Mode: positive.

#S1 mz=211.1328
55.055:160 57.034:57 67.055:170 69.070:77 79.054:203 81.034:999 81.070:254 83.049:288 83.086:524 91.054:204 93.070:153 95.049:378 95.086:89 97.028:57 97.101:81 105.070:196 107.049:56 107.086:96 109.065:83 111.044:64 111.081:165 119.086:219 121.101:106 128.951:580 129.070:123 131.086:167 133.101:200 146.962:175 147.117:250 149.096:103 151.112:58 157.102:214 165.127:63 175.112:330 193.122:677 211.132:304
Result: Ion C12H19O3+, likely [M+H]+ of C12H18O3; structure open. Estimated probability 0.93. RT = 8.1 min.
Annotated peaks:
55.055 = C4H7+ (C8H12O3 lost)
57.034 = C3H5O+ (C9H14O2 lost)
67.055 = C5H7+ (C7H12O3 lost)
69.070 = C5H9+ (C7H10O3 lost)
79.054 = C6H7+ (C6H12O3 lost)
81.034 = C5H5O+ (C7H14O2 lost)
81.070 = C6H9+ (C6H10O3 lost)
83.049 = C5H7O+ (C7H12O2 lost)
83.086 = C6H11+ (C6H8O3 lost)
91.054 = C7H7+ (C5H12O3 lost)
93.070 = C7H9+ (C5H10O3 lost)
95.049 = C6H7O+ (C6H12O2 lost)
95.086 = C7H11+ (C5H8O3 lost)
97.028 = C5H5O2+ (C7H14O lost)
97.101 = C7H13+ (C5H6O3 lost)
105.070 = C8H9+ (C4H10O3 lost)
107.049 = C7H7O+ (C5H12O2 lost)
107.086 = C8H11+ (C4H8O3 lost)
109.065 = C7H9O+ (C5H10O2 lost)
111.044 = C6H7O2+ (C6H12O lost)
111.081 = C7H11O+ (C5H8O2 lost)
119.086 = C9H11+ (C3H8O3 lost)
129.070 = C10H9+ (C2H10O3 lost)
131.086 = C10H11+ (C2H8O3 lost)
147.117 = C11H15+ (CH2O2 + H2O lost)
149.096 = C10H13O+ (C2H6O2 lost)
151.112 = C10H15O+ (C2H4O2 lost)
157.102 = C12H13+ (3 H2O lost)
165.127 = C11H17O+ (CH2O2 lost)
175.112 = C12H15O+ (2 H2O lost)
193.122 = C12H17O2+ (H2O lost)
211.132 = C12H19O3+ (precursor)
Candidates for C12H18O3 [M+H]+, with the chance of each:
2-furan-octanoic acid, O=C(O)CCCCCCCc1ccco1: 0.29
none of these: 0.71

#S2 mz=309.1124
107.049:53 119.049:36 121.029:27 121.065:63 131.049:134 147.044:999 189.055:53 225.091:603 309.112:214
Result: Neutral formula C19H16O4 ([M+H]+); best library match Bisdemethoxycurcumin, SMILES O=C(C=Cc1ccc(O)cc1)CC(=O)C=Cc1ccc(O)cc1. Alternative with the same formula: 5-hydroxy-1,7-bis(4-hydroxyphenyl)hepta-1,4,6-trien-3-one (O=C(C=Cc1ccc(O)cc1)C=C(O)C=Cc1ccc(O)cc1). RT = 8.0 min.
Annotated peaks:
107.049 = C7H7O+
119.049 = C8H7O+ (C11H10O3 lost)
121.029 = C7H5O2+ (C12H12O2 lost)
121.065 = C8H9O+ (C11H8O3 lost)
131.049 = C9H7O+ (C10H10O3 lost)
147.044 = C9H7O2+ (C10H10O2 lost)
189.055 = C11H9O3+ (C8H8O lost)
225.091 = C15H13O2+ (C4H4O2 lost)
309.112 = C19H17O4+ (precursor)

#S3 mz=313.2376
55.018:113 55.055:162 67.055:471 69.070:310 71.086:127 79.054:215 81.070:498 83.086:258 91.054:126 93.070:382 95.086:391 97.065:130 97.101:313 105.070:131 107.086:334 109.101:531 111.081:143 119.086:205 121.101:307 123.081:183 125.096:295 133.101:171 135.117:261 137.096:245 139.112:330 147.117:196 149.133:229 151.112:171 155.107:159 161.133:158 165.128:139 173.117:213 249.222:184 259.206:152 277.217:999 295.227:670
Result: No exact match. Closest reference: FA 18:2;O3 ([M+H-H2O]+ 311.2217), shifted by +2.0157 (+H2). Ion formula C18H33O4+. Reads as two more hydrogens (a reduced form). The link is tentative. RT = 8.2 min.
Annotated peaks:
55.055 = C4H7+
67.055 = C5H7+
69.070 = C5H9+
71.086 = C5H11+
79.054 = C6H7+
81.070 = C6H9+
83.086 = C6H11+
91.054 = C7H7+
93.070 = C7H9+
95.086 = C7H11+
97.065 = C6H9O+
97.101 = C7H13+
105.070 = C8H9+
107.086 = C8H11+
109.101 = C8H13+
111.081 = C7H11O+
119.086 = C9H11+ (C9H22O4 lost)
123.081 = C8H11O+ (C10H22O3 lost)
125.096 = C8H13O+ (C10H20O3 lost)
137.096 = C9H13O+ (C9H20O3 lost)
139.112 = C9H15O+ (C9H18O3 lost)
147.117 = C11H15+ (C7H18O4 lost)
149.133 = C11H17+ (C7H16O4 lost)
151.112 = C10H15O+ (C8H18O3 lost)
161.133 = C12H17+ (C6H16O4 lost)
165.128 = C11H17O+ (C7H16O3 lost)
259.206 = C18H27O+ (3 H2O lost)
277.217 = C18H29O2+ (2 H2O lost)
295.227 = C18H31O3+ (H2O lost)

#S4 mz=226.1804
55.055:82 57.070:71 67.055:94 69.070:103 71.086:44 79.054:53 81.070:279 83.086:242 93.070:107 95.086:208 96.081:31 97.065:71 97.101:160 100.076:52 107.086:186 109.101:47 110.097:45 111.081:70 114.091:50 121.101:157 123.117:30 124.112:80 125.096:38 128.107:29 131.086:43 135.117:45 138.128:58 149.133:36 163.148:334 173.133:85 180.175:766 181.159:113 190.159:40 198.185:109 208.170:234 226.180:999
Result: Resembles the [M+H-H2O]+ spectrum of FA 13:1;O2 (m/z 227.1642); the precursor differs by +HN -O. Ion formula C13H24NO2+. Probably O replaced by NH (such as acid to amide); the site is not known. The formula is firmer than the structure. RT = 8.0 min.
Annotated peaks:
55.055 = C4H7+ (C9H17NO2 lost)
57.070 = C4H9+ (C9H15NO2 lost)
67.055 = C5H7+ (C8H17NO2 lost)
69.070 = C5H9+ (C8H15NO2 lost)
71.086 = C5H11+ (C8H13NO2 lost)
79.054 = C6H7+ (C7H17NO2 lost)
81.070 = C6H9+ (C7H15NO2 lost)
83.086 = C6H11+ (C7H13NO2 lost)
93.070 = C7H9+ (C6H15NO2 lost)
95.086 = C7H11+ (C6H13NO2 lost)
96.081 = C6H10N+ (C7H14O2 lost)
97.065 = C6H9O+ (C7H15NO lost)
97.101 = C7H13+ (C6H11NO2 lost)
100.076 = C5H10NO+ (C8H14O lost)
107.086 = C8H11+ (C5H13NO2 lost)
109.101 = C8H13+ (C5H11NO2 lost)
110.097 = C7H12N+ (C6H12O2 lost)
111.081 = C7H11O+ (C6H13NO lost)
114.091 = C6H12NO+ (C7H12O lost)
123.117 = C9H15+ (C4H9NO2 lost)
124.112 = C8H14N+ (C5H10O2 lost)
125.096 = C8H13O+ (C5H11NO lost)
128.107 = C7H14NO+ (C6H10O lost)
138.128 = C9H16N+ (C4H8O2 lost)
163.148 = C12H19+ (CH5NO2 lost)
180.175 = C12H22N+ (CH2O2 lost)
181.159 = C12H21O+ (CH3NO lost)
226.180 = C13H24NO2+ (precursor)

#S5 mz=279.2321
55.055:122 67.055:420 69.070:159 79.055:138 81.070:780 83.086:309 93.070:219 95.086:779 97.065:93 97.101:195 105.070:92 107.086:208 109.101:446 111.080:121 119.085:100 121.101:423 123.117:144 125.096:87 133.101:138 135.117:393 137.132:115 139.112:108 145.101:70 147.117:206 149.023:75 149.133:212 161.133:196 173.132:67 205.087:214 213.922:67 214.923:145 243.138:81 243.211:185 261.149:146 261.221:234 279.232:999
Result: Composition C18H31O2+; not identified further. Estimated probability 1.00. RT = 8.1 min.
Annotated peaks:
55.055 = C4H7+
67.055 = C5H7+
69.070 = C5H9+
79.055 = C6H7+
81.070 = C6H9+ (C12H22O2 lost)
83.086 = C6H11+ (C12H20O2 lost)
93.070 = C7H9+ (C11H22O2 lost)
95.086 = C7H11+ (C11H20O2 lost)
97.065 = C6H9O+ (C12H22O lost)
97.101 = C7H13+ (C11H18O2 lost)
105.070 = C8H9+ (C10H22O2 lost)
107.086 = C8H11+ (C10H20O2 lost)
109.101 = C8H13+ (C10H18O2 lost)
111.080 = C7H11O+ (C11H20O lost)
119.085 = C9H11+ (C9H20O2 lost)
123.117 = C9H15+ (C9H16O2 lost)
125.096 = C8H13O+ (C10H18O lost)
137.132 = C10H17+ (C8H14O2 lost)
139.112 = C9H15O+ (C9H16O lost)
145.101 = C11H13+ (C7H18O2 lost)
147.117 = C11H15+ (C7H16O2 lost)
149.133 = C11H17+ (C7H14O2 lost)
161.133 = C12H17+ (C6H14O2 lost)
243.211 = C18H27+ (2 H2O lost)
261.221 = C18H29O+ (H2O lost)
279.232 = C18H31O2+ (precursor)

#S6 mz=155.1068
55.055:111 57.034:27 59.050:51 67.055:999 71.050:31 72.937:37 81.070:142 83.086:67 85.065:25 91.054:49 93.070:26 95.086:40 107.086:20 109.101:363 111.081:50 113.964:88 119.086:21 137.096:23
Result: Composition C9H15O2+; not identified further. Estimated probability 1.00. RT = 8.2 min.
Annotated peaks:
55.055 = C4H7+ (C5H8O2 lost)
59.050 = C3H7O+ (C6H8O lost)
67.055 = C5H7+ (C4H8O2 lost)
81.070 = C6H9+ (C3H6O2 lost)
83.086 = C6H11+ (C3H4O2 lost)
91.054 = C7H7+ (C2H8O2 lost)
95.086 = C7H11+ (C2H4O2 lost)
109.101 = C8H13+ (CH2O2 lost)
111.081 = C7H11O+ (C2H4O lost)

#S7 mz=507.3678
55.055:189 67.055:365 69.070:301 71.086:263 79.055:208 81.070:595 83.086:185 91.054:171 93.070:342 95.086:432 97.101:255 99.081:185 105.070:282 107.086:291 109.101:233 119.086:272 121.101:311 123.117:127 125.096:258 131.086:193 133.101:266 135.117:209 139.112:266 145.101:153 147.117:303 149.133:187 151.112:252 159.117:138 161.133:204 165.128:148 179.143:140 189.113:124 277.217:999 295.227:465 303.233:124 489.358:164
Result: Composition C30H51O6+; not identified further. Estimated probability 0.98. RT = 8.2 min.
Annotated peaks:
55.055 = C4H7+
67.055 = C5H7+
69.070 = C5H9+
71.086 = C5H11+
79.055 = C6H7+
81.070 = C6H9+
83.086 = C6H11+
91.054 = C7H7+
93.070 = C7H9+
95.086 = C7H11+
97.101 = C7H13+
99.081 = C6H11O+
105.070 = C8H9+
107.086 = C8H11+
109.101 = C8H13+
119.086 = C9H11+
123.117 = C9H15+
125.096 = C8H13O+
131.086 = C10H11+
139.112 = C9H15O+
145.101 = C11H13+
147.117 = C11H15+
149.133 = C11H17+
151.112 = C10H15O+
159.117 = C12H15+
161.133 = C12H17+
165.128 = C11H17O+
179.143 = C12H19O+
189.113 = C9H17O4+
277.217 = C18H29O2+
295.227 = C18H31O3+
303.233 = C20H31O2+
489.358 = C30H49O5+ (H2O lost)

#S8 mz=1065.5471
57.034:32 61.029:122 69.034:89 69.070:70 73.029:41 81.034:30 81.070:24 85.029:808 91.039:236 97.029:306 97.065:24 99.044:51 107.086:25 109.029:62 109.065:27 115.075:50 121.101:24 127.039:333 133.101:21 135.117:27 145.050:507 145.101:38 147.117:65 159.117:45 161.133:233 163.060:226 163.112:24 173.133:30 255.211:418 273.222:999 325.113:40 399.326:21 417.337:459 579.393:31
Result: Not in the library, but it fragments like Shatavarin I (CC(CCC1(O)OC2CC3C4CCC5CC(OC6OC(CO)C(OC7OC(C)C(O)C(O)C7O)C(O)C6OC6OC(CO)C(O)C(O)C6O)CCC5(C)C4CCC3(C)C2C1C)COC1OC(CO)C(O)C(O)C1O) offset by -2.0157 = -H2. Formula C51H84O23, [M+H]+. The scaffold is a hypothesis. RT = 8.2 min.
Annotated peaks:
73.029 = C3H5O2+
81.034 = C5H5O+
81.070 = C6H9+
85.029 = C4H5O2+
91.039 = C3H7O3+
97.029 = C5H5O2+
97.065 = C6H9O+
99.044 = C5H7O2+
107.086 = C8H11+
109.029 = C6H5O2+
109.065 = C7H9O+
115.075 = C6H11O2+
127.039 = C6H7O3+
145.050 = C6H9O4+
145.101 = C11H13+
147.117 = C11H15+
159.117 = C12H15+
161.133 = C12H17+
163.060 = C6H11O5+
163.112 = C11H15O+
173.133 = C13H17+
255.211 = C19H27+
273.222 = C19H29O+
399.326 = C27H43O2+
417.337 = C27H45O3+

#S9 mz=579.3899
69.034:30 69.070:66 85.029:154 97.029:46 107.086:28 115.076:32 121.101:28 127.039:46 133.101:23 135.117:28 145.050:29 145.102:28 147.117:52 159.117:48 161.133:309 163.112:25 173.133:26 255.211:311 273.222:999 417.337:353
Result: [M+H]+ of C33H54O8. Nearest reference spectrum Timosaponin a1, CC1CCC2(OC1)OC1CC3C4CCC5CC(OC6OC(CO)C(O)C(O)C6O)CCC5(C)C4CCC3(C)C1C2C; the fit is partial, so an isomer is as likely. RT = 8.2 min.
Annotated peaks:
69.070 = C5H9+
85.029 = C4H5O2+
97.029 = C5H5O2+
107.086 = C8H11+
115.076 = C6H11O2+
127.039 = C6H7O3+
145.050 = C6H9O4+
145.102 = C11H13+
147.117 = C11H15+
159.117 = C12H15+
161.133 = C12H17+
173.133 = C13H17+
255.211 = C19H27+
273.222 = C19H29O+

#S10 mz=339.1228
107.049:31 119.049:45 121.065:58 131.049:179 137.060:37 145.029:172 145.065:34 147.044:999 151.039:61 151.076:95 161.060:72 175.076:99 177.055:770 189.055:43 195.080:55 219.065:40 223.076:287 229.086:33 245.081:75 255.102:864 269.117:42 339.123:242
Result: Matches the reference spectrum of Demethoxycurcumin. Formula C20H18O5, ion [M+H]+, structure COc1cc(C=CC(=O)CC(=O)C=Cc2ccc(O)cc2)ccc1O. RT = 8.1 min.
Annotated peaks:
107.049 = C7H7O+
119.049 = C8H7O+ (piece *C=Cc1ccc(O)cc1)
121.065 = C8H9O+ (piece *C=Cc1ccc(O)cc1)
131.049 = C9H7O+
137.060 = C8H9O2+
145.029 = C9H5O2+ (C11H14O3 lost)
145.065 = C10H9O+ (C10H10O4 lost)
147.044 = C9H7O2+ coumaroyl acylium
151.039 = C8H7O3+ (C12H12O2 lost)
151.076 = C9H11O2+ (C11H8O3 lost)
161.060 = C10H9O2+ (piece *CC(=O)C=Cc1ccc(O)cc1)
175.076 = C11H11O2+ (C9H8O3 lost)
177.055 = C10H9O3+ feruloyl acylium
189.055 = C11H9O3+ (C9H10O2 lost)
195.080 = C14H11O+ (C6H8O4 lost)
219.065 = C12H11O4+ (piece *C(=O)CC(=O)C=Cc1ccc(O)c(OC)c1)
223.076 = C15H11O2+ (C5H8O3 lost)
229.086 = C14H13O3+ (C6H6O2 lost)
255.102 = C16H15O3+ (C4H4O2 lost)
269.117 = C17H17O3+ (C3H2O2 lost)
339.123 = C20H19O5+ (precursor)

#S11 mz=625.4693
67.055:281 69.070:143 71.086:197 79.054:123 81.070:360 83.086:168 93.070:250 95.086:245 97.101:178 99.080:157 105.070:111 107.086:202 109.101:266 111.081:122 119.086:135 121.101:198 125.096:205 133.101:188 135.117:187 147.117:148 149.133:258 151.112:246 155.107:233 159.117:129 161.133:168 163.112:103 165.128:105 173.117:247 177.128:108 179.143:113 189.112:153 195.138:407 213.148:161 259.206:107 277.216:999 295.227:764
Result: Composition C36H65O8+; not identified further. Estimated probability 0.96. RT = 8.2 min.
Annotated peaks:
67.055 = C5H7+
69.070 = C5H9+
71.086 = C5H11+
79.054 = C6H7+
81.070 = C6H9+
83.086 = C6H11+
93.070 = C7H9+
95.086 = C7H11+
97.101 = C7H13+
99.080 = C6H11O+
105.070 = C8H9+
107.086 = C8H11+
109.101 = C8H13+
111.081 = C7H11O+
119.086 = C9H11+
125.096 = C8H13O+
147.117 = C11H15+
149.133 = C11H17+
151.112 = C10H15O+
155.107 = C9H15O2+
159.117 = C12H15+
161.133 = C12H17+
163.112 = C11H15O+
165.128 = C11H17O+
173.117 = C9H17O3+
177.128 = C12H17O+
179.143 = C12H19O+
189.112 = C9H17O4+
195.138 = C12H19O2+
213.148 = C12H21O3+
259.206 = C18H27O+
277.216 = C18H29O2+
295.227 = C18H31O3+

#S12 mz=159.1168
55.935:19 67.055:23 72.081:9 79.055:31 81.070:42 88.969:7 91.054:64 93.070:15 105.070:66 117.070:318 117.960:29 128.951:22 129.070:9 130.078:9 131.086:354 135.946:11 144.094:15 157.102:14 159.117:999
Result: Composition C12H15+; not identified further. Estimated probability 1.00. RT = 8.1 min.
Annotated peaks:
67.055 = C5H7+ (C7H8 lost)
79.055 = C6H7+ (C6H8 lost)
81.070 = C6H9+ (C6H6 lost)
91.054 = C7H7+ (C5H8 lost)
93.070 = C7H9+ (C5H6 lost)
105.070 = C8H9+ (C4H6 lost)
117.070 = C9H9+ (C3H6 lost)
131.086 = C10H11+ (C2H4 lost)
159.117 = C12H15+ (precursor)

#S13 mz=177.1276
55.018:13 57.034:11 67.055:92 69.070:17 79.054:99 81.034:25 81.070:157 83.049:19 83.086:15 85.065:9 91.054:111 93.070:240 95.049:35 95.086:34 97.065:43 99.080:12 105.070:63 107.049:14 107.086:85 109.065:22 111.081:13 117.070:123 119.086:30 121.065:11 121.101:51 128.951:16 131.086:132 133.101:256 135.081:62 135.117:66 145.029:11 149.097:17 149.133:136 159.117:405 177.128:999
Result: Composition C12H17O+; not identified further. Estimated probability 1.00. RT = 8.1 min.
Annotated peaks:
67.055 = C5H7+ (C7H10O lost)
69.070 = C5H9+ (C7H8O lost)
79.054 = C6H7+ (C6H10O lost)
81.034 = C5H5O+ (C7H12 lost)
81.070 = C6H9+ (C6H8O lost)
83.049 = C5H7O+ (C7H10 lost)
91.054 = C7H7+ (C5H10O lost)
93.070 = C7H9+ (C5H8O lost)
95.049 = C6H7O+ (C6H10 lost)
95.086 = C7H11+ (C5H6O lost)
97.065 = C6H9O+ (C6H8 lost)
105.070 = C8H9+ (C4H8O lost)
107.086 = C8H11+ (C4H6O lost)
109.065 = C7H9O+ (C5H8 lost)
117.070 = C9H9+ (C3H8O lost)
119.086 = C9H11+ (C3H6O lost)
131.086 = C10H11+ (C2H6O lost)
135.081 = C9H11O+ (C3H6 lost)
149.097 = C10H13O+ (C2H4 lost)
149.133 = C11H17+ (CO lost)
159.117 = C12H15+ (H2O lost)
177.128 = C12H17O+ (precursor)

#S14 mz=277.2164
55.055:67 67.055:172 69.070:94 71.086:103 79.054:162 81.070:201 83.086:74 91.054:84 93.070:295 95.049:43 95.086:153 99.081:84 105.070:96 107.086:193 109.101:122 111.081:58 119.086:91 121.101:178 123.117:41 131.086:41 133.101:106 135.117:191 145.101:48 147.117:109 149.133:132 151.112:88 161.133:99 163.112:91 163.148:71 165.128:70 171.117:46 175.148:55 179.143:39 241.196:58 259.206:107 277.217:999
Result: Composition C18H29O2+; not identified further. Estimated probability 1.00. RT = 8.2 min.
Annotated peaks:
55.055 = C4H7+
67.055 = C5H7+
69.070 = C5H9+
71.086 = C5H11+
79.054 = C6H7+ (C12H22O2 lost)
81.070 = C6H9+ (C12H20O2 lost)
83.086 = C6H11+ (C12H18O2 lost)
91.054 = C7H7+ (C11H22O2 lost)
93.070 = C7H9+ (C11H20O2 lost)
95.049 = C6H7O+ (C12H22O lost)
95.086 = C7H11+ (C11H18O2 lost)
99.081 = C6H11O+ (C12H18O lost)
105.070 = C8H9+ (C10H20O2 lost)
107.086 = C8H11+ (C10H18O2 lost)
109.101 = C8H13+ (C10H16O2 lost)
111.081 = C7H11O+ (C11H18O lost)
119.086 = C9H11+ (C9H18O2 lost)
123.117 = C9H15+ (C9H14O2 lost)
131.086 = C10H11+ (C8H18O2 lost)
145.101 = C11H13+ (C7H16O2 lost)
147.117 = C11H15+ (C7H14O2 lost)
149.133 = C11H17+ (C7H12O2 lost)
151.112 = C10H15O+ (C8H14O lost)
161.133 = C12H17+ (C6H12O2 lost)
163.112 = C11H15O+ (C7H14O lost)
163.148 = C12H19+ (C6H10O2 lost)
165.128 = C11H17O+ (C7H12O lost)
175.148 = C13H19+ (C5H10O2 lost)
179.143 = C12H19O+ (C6H10O lost)
241.196 = C18H25+ (2 H2O lost)
259.206 = C18H27O+ (H2O lost)
277.217 = C18H29O2+ (precursor)

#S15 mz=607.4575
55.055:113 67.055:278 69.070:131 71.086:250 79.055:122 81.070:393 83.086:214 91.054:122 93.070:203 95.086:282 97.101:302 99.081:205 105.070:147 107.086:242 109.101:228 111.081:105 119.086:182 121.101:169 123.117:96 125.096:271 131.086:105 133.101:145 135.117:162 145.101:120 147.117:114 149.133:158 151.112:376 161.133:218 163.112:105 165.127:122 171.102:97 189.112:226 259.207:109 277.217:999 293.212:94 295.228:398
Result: Composition C36H63O7+; not identified further. This ion alone may not settle the call. Estimated probability 0.94. RT = 8.2 min.
Annotated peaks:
55.055 = C4H7+
67.055 = C5H7+
69.070 = C5H9+
71.086 = C5H11+
79.055 = C6H7+
81.070 = C6H9+
83.086 = C6H11+
91.054 = C7H7+
93.070 = C7H9+
95.086 = C7H11+
97.101 = C7H13+
99.081 = C6H11O+
105.070 = C8H9+
107.086 = C8H11+
109.101 = C8H13+
111.081 = C7H11O+
119.086 = C9H11+
123.117 = C9H15+
125.096 = C8H13O+
131.086 = C10H11+
145.101 = C11H13+
147.117 = C11H15+
149.133 = C11H17+
151.112 = C10H15O+
161.133 = C12H17+
163.112 = C11H15O+
165.127 = C11H17O+
171.102 = C9H15O3+
189.112 = C9H17O4+
277.217 = C18H29O2+
293.212 = C18H29O3+
295.228 = C18H31O3+

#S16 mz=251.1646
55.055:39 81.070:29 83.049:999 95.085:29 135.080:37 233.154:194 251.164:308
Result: Composition C15H23O3+; not identified further. Estimated probability 0.99. RT = 8.1 min.
Annotated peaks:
83.049 = C5H7O+ (C10H16O2 lost)
233.154 = C15H21O2+ (H2O lost)
251.164 = C15H23O3+ (precursor)

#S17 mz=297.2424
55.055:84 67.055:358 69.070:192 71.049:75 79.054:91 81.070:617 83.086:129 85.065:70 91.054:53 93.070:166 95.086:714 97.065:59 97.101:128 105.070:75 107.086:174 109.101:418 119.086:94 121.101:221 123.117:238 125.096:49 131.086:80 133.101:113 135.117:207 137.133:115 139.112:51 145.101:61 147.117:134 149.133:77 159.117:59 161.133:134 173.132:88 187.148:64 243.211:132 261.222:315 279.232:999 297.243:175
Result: Composition C18H33O3+; not identified further. Estimated probability 1.00. RT = 8.1 min.
Annotated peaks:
55.055 = C4H7+
67.055 = C5H7+
69.070 = C5H9+
71.049 = C4H7O+
79.054 = C6H7+
81.070 = C6H9+
83.086 = C6H11+
85.065 = C5H9O+
91.054 = C7H7+
93.070 = C7H9+
95.086 = C7H11+
97.065 = C6H9O+
97.101 = C7H13+
105.070 = C8H9+ (C10H24O3 lost)
107.086 = C8H11+ (C10H22O3 lost)
109.101 = C8H13+ (C10H20O3 lost)
119.086 = C9H11+ (C9H22O3 lost)
123.117 = C9H15+ (C9H18O3 lost)
125.096 = C8H13O+ (C10H20O2 lost)
131.086 = C10H11+ (C8H22O3 lost)
137.133 = C10H17+ (C8H16O3 lost)
139.112 = C9H15O+ (C9H18O2 lost)
145.101 = C11H13+ (C7H20O3 lost)
147.117 = C11H15+ (C7H18O3 lost)
149.133 = C11H17+ (C7H16O3 lost)
159.117 = C12H15+ (C6H18O3 lost)
161.133 = C12H17+ (C6H16O3 lost)
243.211 = C18H27+ (3 H2O lost)
261.222 = C18H29O+ (2 H2O lost)
279.232 = C18H31O2+ (H2O lost)
297.243 = C18H33O3+ (precursor)

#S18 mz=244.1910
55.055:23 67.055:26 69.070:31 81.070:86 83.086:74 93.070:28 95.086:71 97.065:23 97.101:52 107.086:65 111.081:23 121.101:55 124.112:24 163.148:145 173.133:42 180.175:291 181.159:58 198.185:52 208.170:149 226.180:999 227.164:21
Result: Ion C13H26NO3+, likely [M+H]+ of C13H25NO3; structure open. Estimated probability 0.99. RT = 8.0 min.
Annotated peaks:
81.070 = C6H9+ (C7H17NO3 lost)
83.086 = C6H11+ (C7H15NO3 lost)
95.086 = C7H11+ (C6H15NO3 lost)
97.101 = C7H13+ (C6H13NO3 lost)
107.086 = C8H11+ (C5H15NO3 lost)
163.148 = C12H19+ (CH7NO3 lost)
173.133 = C13H17+ (H9NO3 lost)
180.175 = C12H22N+ (CH2O2 + H2O lost)
181.159 = C12H21O+ (CH5NO2 lost)
198.185 = C12H24NO+ (CH2O2 lost)
208.170 = C13H22NO+ (2 H2O lost)
226.180 = C13H24NO2+ (H2O lost)
Candidates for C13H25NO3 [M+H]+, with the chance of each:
13-amino-13-oxotridecanoic acid, NC(=O)CCCCCCCCCCCC(=O)O (in silico): 0.21
none of these: 0.79

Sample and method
Acquired on: Q Exactive
Study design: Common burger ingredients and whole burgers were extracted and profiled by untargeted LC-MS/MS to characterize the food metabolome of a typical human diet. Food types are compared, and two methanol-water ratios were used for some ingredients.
Extract: methanol-water 1:1
Material: Pickles
Method: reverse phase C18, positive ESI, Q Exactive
Data set: Burger ingredients common human diet
Keywords: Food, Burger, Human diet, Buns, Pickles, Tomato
